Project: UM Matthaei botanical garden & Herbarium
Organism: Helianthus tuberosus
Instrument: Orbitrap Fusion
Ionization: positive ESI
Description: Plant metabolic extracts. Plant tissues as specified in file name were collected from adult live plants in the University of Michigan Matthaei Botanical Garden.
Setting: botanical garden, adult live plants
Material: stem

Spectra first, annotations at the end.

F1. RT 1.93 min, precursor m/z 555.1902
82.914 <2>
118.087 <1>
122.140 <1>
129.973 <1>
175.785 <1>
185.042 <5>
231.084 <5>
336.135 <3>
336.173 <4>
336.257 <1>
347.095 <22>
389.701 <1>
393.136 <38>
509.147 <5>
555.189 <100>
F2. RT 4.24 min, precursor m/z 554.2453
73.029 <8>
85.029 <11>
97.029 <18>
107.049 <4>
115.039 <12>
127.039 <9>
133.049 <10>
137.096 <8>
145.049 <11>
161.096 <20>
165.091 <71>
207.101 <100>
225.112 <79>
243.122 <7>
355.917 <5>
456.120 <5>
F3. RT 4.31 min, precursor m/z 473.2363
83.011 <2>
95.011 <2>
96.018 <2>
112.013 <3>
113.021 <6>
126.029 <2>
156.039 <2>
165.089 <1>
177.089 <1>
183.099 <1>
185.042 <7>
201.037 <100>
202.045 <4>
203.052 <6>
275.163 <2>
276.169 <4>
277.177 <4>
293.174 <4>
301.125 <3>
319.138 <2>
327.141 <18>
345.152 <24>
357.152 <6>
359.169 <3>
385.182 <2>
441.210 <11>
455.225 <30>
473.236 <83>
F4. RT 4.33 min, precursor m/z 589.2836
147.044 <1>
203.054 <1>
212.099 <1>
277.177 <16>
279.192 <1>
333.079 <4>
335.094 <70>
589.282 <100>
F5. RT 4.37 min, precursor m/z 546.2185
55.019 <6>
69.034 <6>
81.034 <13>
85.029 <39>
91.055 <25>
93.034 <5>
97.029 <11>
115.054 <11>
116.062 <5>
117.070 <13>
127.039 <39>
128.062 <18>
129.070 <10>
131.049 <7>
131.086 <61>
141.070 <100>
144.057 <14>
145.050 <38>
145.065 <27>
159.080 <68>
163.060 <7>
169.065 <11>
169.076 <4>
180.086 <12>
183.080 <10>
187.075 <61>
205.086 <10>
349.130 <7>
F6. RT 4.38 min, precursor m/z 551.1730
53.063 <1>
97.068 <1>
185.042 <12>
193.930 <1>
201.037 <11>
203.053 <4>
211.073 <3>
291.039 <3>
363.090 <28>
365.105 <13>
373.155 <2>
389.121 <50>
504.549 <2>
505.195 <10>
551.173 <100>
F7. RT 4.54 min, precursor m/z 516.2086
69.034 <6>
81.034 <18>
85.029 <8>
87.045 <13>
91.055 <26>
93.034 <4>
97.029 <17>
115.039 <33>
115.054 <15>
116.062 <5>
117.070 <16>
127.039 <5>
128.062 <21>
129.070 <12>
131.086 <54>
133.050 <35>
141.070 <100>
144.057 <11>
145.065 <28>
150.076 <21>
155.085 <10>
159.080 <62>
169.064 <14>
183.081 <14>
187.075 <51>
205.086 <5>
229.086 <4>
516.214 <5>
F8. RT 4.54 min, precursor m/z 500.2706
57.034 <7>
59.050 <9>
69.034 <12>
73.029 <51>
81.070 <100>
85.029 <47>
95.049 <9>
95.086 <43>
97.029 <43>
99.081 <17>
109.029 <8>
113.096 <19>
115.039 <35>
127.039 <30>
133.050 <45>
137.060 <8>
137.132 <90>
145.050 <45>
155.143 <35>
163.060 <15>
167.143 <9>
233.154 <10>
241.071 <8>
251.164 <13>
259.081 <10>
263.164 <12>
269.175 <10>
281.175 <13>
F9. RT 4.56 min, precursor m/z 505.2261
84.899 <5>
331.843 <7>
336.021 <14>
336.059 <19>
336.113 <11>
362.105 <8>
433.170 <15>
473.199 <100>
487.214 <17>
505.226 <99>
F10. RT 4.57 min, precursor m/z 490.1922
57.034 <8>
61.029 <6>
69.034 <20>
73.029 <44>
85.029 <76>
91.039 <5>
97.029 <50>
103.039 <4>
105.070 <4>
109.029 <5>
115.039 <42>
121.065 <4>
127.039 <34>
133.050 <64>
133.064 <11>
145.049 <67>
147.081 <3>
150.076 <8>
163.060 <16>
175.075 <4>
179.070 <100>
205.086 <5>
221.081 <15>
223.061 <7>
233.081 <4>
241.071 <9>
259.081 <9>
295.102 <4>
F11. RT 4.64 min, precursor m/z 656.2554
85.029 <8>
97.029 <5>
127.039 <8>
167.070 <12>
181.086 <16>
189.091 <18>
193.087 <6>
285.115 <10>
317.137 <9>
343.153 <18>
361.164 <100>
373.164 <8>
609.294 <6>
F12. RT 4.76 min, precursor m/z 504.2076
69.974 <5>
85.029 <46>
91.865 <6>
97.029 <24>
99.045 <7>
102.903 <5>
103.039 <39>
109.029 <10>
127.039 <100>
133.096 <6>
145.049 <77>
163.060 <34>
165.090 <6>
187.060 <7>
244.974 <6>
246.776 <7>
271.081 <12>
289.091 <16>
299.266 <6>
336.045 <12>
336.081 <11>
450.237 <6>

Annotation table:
F1 (555.1902): Likely formula C20H36O16 ([M+Na]+, ion C20H36NaO16+). Class: Organooxygen compounds.
F2 (554.2453): Likely formula C23H36O14 ([M+NH4]+, ion C23H40NO14+).
F3 (473.2363): Likely formula C21H38O10 ([M+Na]+, ion C21H38NaO10+).
F4 (589.2836): Likely formula C26H46O13 ([M+Na]+, ion C26H46NaO13+).
F5 (546.2185): Likely formula C24H32O13 ([M+NH4]+, ion C24H36NO13+).
F6 (551.1730): Assigned ions: 389.121 C18H22NaO8+, 363.090 C12H20NaO11+. Likely formula C24H32O13 ([M+Na]+, ion C24H32NaO13+).
F7 (516.2086): Composition C23H34NO12+; not identified further.
F8 (500.2706): Likely formula C21H38O12 ([M+NH4]+, ion C21H42NO12+).
F9 (505.2261): Likely formula C21H38O12 ([M+Na]+, ion C21H38NaO12+). This ion alone may not settle the call.
F10 (490.1922): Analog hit: Gaultherin | COC(=O)c1ccccc1OC1OC(COC2OCC(O)C(O)C2O)C(O)C(O)C1O | [M+NH4]+ | delta +26.0157 | +C2H2. Likely C21H28O12, observed as [M+NH4]+. Reads as C2H2 more (two carbons and a double bond). Treat the relationship as a lead only.
F11 (656.2554): Likely formula C30H38O15 ([M+NH4]+, ion C30H42NO15+).
Ranked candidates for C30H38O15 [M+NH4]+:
- COc1cc(C2Oc3c(OC)cc(CCCO)cc3C2COC2OC(COC(=O)CC(=O)O)C(O)C(O)C2O)cc(OC)c1O (in silico), p=12%
- none of these, p=88%
F12 (504.2076): Likely formula C22H30O12 ([M+NH4]+, ion C22H34NO12+). Class: Saccharolipids.
